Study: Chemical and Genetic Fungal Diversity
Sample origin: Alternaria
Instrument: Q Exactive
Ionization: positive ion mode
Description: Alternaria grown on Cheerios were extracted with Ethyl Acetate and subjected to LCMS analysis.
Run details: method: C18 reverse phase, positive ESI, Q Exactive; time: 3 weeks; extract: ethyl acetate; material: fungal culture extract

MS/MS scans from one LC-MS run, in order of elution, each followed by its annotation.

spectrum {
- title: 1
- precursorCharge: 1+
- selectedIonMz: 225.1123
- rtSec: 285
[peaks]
(123.0441,100%) = C7H7O2+
(184.0967,49%)
(161.1325,19%)
(225.1113,12%) = precursor
(183.1013,11%) = C10H15O3+
(179.1431,10%)
(207.1377,9%)
(139.0754,8%) = C8H11O2+
(165.0909,7%) = C10H13O2+
(95.0492,7%) = C6H7O+
(113.0597,6%) = C6H9O2+
(189.1275,5%)
(119.0856,5%) = C9H11+
(163.0728,5%)
(121.1012,5%) = C9H13+
(167.0704,5%) = C9H11O3+
(165.1274,4%)
(125.0598,4%) = C7H9O2+
(107.0856,4%)
(124.0475,4%)
(164.0341,3%)
}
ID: C12H17O4+; most likely C12H16O4 as [M+H]+. No structure assigned. Confidence 0.94.

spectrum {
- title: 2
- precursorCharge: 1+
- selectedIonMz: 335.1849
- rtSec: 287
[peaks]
(121.0648,100%) = C8H9O+
(335.1853,39%) = precursor
(163.1118,34%) = C11H15O+
(123.0441,29%) = C7H7O2+
(317.1752,25%) = C19H25O4+
(257.0809,24%)
(257.1536,22%) = C17H21O2+
(285.1486,21%) = C18H21O3+
(159.0805,21%) = C11H11O+
(95.0492,20%) = C6H7O+
(181.1223,19%) = C11H17O2+
(267.1382,19%) = C18H19O2+
(175.1119,18%) = C12H15O+
(161.0961,18%) = C11H13O+
(179.1067,17%) = C11H15O2+
(121.1011,17%) = C9H13+
(239.1432,16%) = C17H19O+
(139.0754,15%) = C8H11O2+
(93.0699,15%) = C7H9+
(299.1646,15%) = C19H23O3+
(147.1169,14%) = C11H15+
(145.1012,14%) = C11H13+
(155.0704,14%) = C8H11O3+
(95.0855,13%) = C7H11+
(119.0856,12%) = C9H11+
(173.0961,10%) = C12H13O+
(107.0856,9%) = C8H11+
(133.1013,9%) = C10H13+
}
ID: Ion formula C19H27O5+; adduct and structure open. Confidence 1.00.

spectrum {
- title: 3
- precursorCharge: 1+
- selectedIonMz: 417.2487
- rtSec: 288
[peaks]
(134.0965,100%) = C9H12N+
(143.0816,57%) = C6H11N2O2+
(58.0654,29%) = C3H8N+
(304.1656,29%) = C16H22N3O3+
(238.1550,19%) = C12H20N3O2+
(115.0867,18%) = C5H11N2O+
(417.2529,15%) = precursor
(219.1135,14%) = C12H15N2O2+
(161.1325,7%) = C12H17+
(256.1653,6%) = C12H22N3O3+
(329.1859,6%) = C19H25N2O3+
(135.0999,6%)
(162.1359,6%)
(210.1600,5%) = C11H20N3O+
(314.1864,5%) = C18H24N3O2+
(171.1491,4%) = C9H19N2O+
(162.0913,4%) = C10H12NO+
(199.1449,4%)
(180.1019,4%)
(305.1687,3%)
(313.1744,3%)
(247.1819,3%)
}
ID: C22H33N4O4+; most likely C22H32N4O4 as [M+H]+. No structure assigned. Class: Carboxylic acids and derivatives. Confidence 0.99.
Structure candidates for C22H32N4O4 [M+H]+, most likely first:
CC(C)CC1N=C(O)C(C)N(C)C(=O)CN=C(O)C(Cc2ccccc2)N(C)C1=O, p=0.14
CC(C)CC1NC(=O)C(Cc2ccccc2)N(C)C(=O)CNC(=O)C(C)N(C)C1=O (in silico), p=0.03
something else, p=0.83

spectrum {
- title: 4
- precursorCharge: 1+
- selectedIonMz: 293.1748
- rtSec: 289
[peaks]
(161.0961,100%) = C11H13O+
(121.0648,81%) = C8H9O+
(257.0809,80%)
(275.0916,27%)
(107.0856,26%) = C8H11+
(229.0861,17%)
(95.0855,17%) = C7H11+
(105.0700,15%) = C8H9+
(133.1012,13%) = C10H13+
(187.1482,13%) = C14H19+
(121.1012,12%) = C9H13+
(93.0699,12%) = C7H9+
(81.0699,11%) = C6H9+
(119.0856,10%) = C9H11+
(215.1431,10%) = C15H19O+
(159.0806,9%) = C11H11O+
(275.1647,9%) = C17H23O3+
(258.0843,8%)
(123.0805,8%) = C8H11O+
(257.1538,8%) = C17H21O2+
(139.0390,8%) = C7H7O3+
(149.0962,8%) = C10H13O+
(275.2008,8%)
(162.0995,8%)
(229.1587,8%) = C16H21O+
(247.1693,8%) = C16H23O2+
(133.0650,7%) = C9H9O+
(167.1068,7%) = C10H15O2+
}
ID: Ion formula C17H25O4+; adduct and structure open. Confidence 0.99.

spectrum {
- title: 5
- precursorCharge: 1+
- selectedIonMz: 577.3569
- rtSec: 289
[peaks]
(474.2937,100%) = C24H41N3NaO5+
(365.2044,91%)
(577.3568,48%) = precursor
(492.3044,23%) = C24H43N3NaO6+
(252.1204,18%) = C11H19NNaO4+
(430.3037,18%) = C23H41N3NaO3+
(376.2205,15%) = C18H31N3NaO4+
(475.2968,13%)
(100.1121,11%) = C6H14N+
(251.1366,10%) = C11H20N2NaO3+
(366.2077,8%)
(212.1281,6%) = C11H18NO3+
(319.1990,5%) = C16H28N2NaO3+
(184.1332,4%)
(234.1101,4%)
(493.3075,3%)
}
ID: C28H50N4NaO7+; most likely C28H50N4O7 as [M+Na]+. No structure assigned. Confidence 0.94.

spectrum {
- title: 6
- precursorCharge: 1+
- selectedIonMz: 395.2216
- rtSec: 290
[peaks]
(395.2223,100%) = precursor
(93.0700,94%) = C7H9+
(243.1380,58%) = C16H19O2+
(95.0856,51%) = C7H11+
(377.2111,47%) = C25H29O3+
(331.2054,37%) = C24H27O+
(173.0962,34%) = C12H13O+
(111.0805,33%) = C7H11O+
(119.0856,32%) = C9H11+
(335.2000,30%) = C23H27O2+
(213.1275,28%) = C15H17O+
(139.0754,27%) = C8H11O2+
(349.2159,27%) = C24H29O2+
(221.1328,25%) = C17H17+
(228.1508,24%) = C16H20O+•
(135.0804,24%) = C9H11O+
(359.2003,23%) = C25H27O2+
(157.1012,21%) = C12H13+
(239.1430,21%) = C17H19O+
(175.1119,21%) = C12H15O+
(109.0649,21%) = C7H9O+
(187.1118,21%) = C13H15O+
(201.1276,20%) = C14H17O+
(255.1381,20%) = C17H19O2+
(225.1273,20%) = C16H17O+
(171.1169,20%) = C13H15+
(256.1455,20%) = C17H20O2+•
(317.1890,19%) = C23H25O+
}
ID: Ion formula C25H31O4+; adduct and structure open. Confidence 1.00.

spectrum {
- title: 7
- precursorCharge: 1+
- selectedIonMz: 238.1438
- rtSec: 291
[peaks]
(198.1125,100%) = C10H16NO3+
(238.1438,54%) = precursor
(178.1227,48%) = C11H16NO+
(153.0910,9%) = C9H13O2+
(181.0860,5%) = C10H13O3+
(142.0499,4%)
(125.0234,4%)
}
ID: Ion formula C13H20NO3+; adduct and structure open. Confidence 1.00.

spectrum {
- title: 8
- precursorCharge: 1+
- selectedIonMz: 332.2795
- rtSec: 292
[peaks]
(314.2687,100%) = C18H36NO3+
(250.2528,62%) = C17H32N+
(268.2635,48%) = C17H34NO+
(296.2582,38%) = C18H34NO2+
(74.0237,30%) = C2H4NO2+
(95.0855,12%) = C7H11+
(315.2720,11%)
(81.0699,9%) = C6H9+
(121.1012,8%) = C9H13+
(135.1168,7%) = C10H15+
(69.0700,7%) = C5H9+
(109.1012,6%) = C8H13+
(83.0855,6%) = C6H11+
(251.2571,6%)
(67.0543,5%) = C5H7+
(269.2668,5%)
(97.1012,5%) = C7H13+
(332.2791,4%) = precursor
(107.0855,4%) = C8H11+
(297.2615,4%)
(233.2264,4%) = C17H29+
(93.0699,4%)
}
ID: C18H38NO4+; most likely C18H37NO4 as [M+H]+. No structure assigned. Class: Fatty Acyls. Confidence 1.00.
Structure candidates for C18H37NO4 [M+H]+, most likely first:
Simplifungin, CCCCCCC(O)CCCCCCCCC(O)C(N)C(=O)O, p=0.10
CCCCCCCCCCCCCC(O)CC(O)C(N)C(=O)O (in silico), p=0.03
something else, p=0.87

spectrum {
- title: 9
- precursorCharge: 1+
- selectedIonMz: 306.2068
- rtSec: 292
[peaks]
(229.1587,100%) = C16H21O+
(60.0447,70%)
(235.1483,21%) = C18H19+
(113.0597,12%) = C6H9O2+
(211.1483,10%) = C16H19+
(201.1277,8%) = C14H17O+
(230.1621,8%)
(114.0630,7%)
(236.1519,7%)
(159.0805,7%) = C11H11O+
(187.1119,6%) = C13H15O+
(261.1632,6%)
(137.0963,6%) = C9H13O+
(169.1009,5%)
(171.1168,5%) = C13H15+
(95.0855,4%) = C7H11+
(95.0491,4%) = C6H7O+
(221.1331,4%)
(247.1493,4%)
(81.0699,4%)
(107.0856,4%)
(147.1170,4%)
(119.0856,4%)
(183.1171,4%)
(199.1121,3%)
(109.0649,3%)
(93.0699,3%)
(109.1013,3%)
}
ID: Ion formula C18H28NO3+; adduct and structure open. Confidence 1.00.

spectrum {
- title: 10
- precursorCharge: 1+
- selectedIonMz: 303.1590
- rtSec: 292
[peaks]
(113.0597,100%) = C6H9O2+
(303.1576,61%) = precursor
(149.0961,58%) = C10H13O+
(207.1016,35%) = C12H15O3+
(121.0285,27%) = C7H5O2+
(195.1015,26%) = C11H15O3+
(153.0547,23%) = C8H9O3+
(125.0597,22%) = C7H9O2+
(125.0234,20%) = C6H5O3+
(169.0861,18%) = C9H13O3+
(121.1012,17%) = C9H13+
(107.0856,15%) = C8H11+
(165.0547,15%) = C9H9O3+
(285.1469,14%)
(69.0336,13%) = C4H5O+
(93.0700,12%) = C7H9+
(229.1221,11%) = C15H17O2+
(159.1169,11%) = C12H15+
(207.0658,11%) = C11H11O4+
(187.1118,10%) = C13H15O+
(135.0805,10%) = C9H11O+
(123.0441,9%) = C7H7O2+
(167.0704,9%) = C9H11O3+
(177.1274,9%) = C12H17O+
(173.0961,9%) = C12H13O+
(151.0754,9%) = C9H11O2+
(189.0908,9%) = C12H13O2+
(201.1275,8%) = C14H17O+
}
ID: Ion formula C18H23O4+; adduct and structure open. Confidence 0.99.

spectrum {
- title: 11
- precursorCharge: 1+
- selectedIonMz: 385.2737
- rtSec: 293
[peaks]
(385.2734,100%) = precursor
(367.2628,61%) = C25H35O2+
(95.0855,28%) = C7H11+
(135.1168,27%) = C10H15+
(107.0855,27%) = C8H11+
(349.2523,24%) = C25H33O+
(231.1379,21%) = C15H19O2+
(121.1011,20%) = C9H13+
(147.1168,20%) = C11H15+
(81.0699,20%) = C6H9+
(109.1012,19%) = C8H13+
(119.0855,19%) = C9H11+
(215.1793,18%) = C16H23+
(185.1324,16%) = C14H17+
(93.0699,16%) = C7H9+
(213.1274,15%) = C15H17O+
(149.1324,15%) = C11H17+
(133.1012,14%) = C10H13+
(159.1168,14%) = C12H15+
(201.1638,14%) = C15H21+
(163.1481,13%) = C12H19+
(161.1324,13%) = C12H17+
(151.0753,12%) = C9H11O2+
(337.2523,11%) = C24H33O+
(368.2663,11%)
(105.0699,10%) = C8H9+
(145.1012,10%) = C11H13+
(321.2571,10%) = C24H33+
}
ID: Ion formula C25H37O3+; adduct and structure open. Confidence 1.00.

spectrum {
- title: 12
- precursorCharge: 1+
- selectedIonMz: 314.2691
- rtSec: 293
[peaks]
(250.2529,100%) = C17H32N+
(314.2688,75%) = precursor
(268.2635,69%) = C17H34NO+
(296.2582,54%) = C18H34NO2+
(74.0237,52%) = C2H4NO2+
(95.0855,22%) = C7H11+
(81.0699,19%) = C6H9+
(121.1012,13%) = C9H13+
(69.0700,12%) = C5H9+
(135.1168,11%) = C10H15+
(83.0855,11%) = C6H11+
(67.0544,11%) = C5H7+
(109.1012,10%) = C8H13+
(251.2572,9%)
(93.0699,8%) = C7H9+
(97.1012,8%) = C7H13+
(107.0855,7%) = C8H11+
(269.2670,6%)
(56.0498,6%) = C3H6N+
(149.0597,6%)
(55.0546,6%) = C4H7+
(233.2264,6%) = C17H29+
(57.0702,6%) = C4H9+
(297.2617,6%)
(149.1325,5%) = C11H17+
(123.1168,4%) = C9H15+
(79.0542,4%) = C6H7+
(137.1325,4%)
}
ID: Ion formula C18H36NO3+; adduct and structure open. Confidence 1.00. Possibly an in-source product of 8.
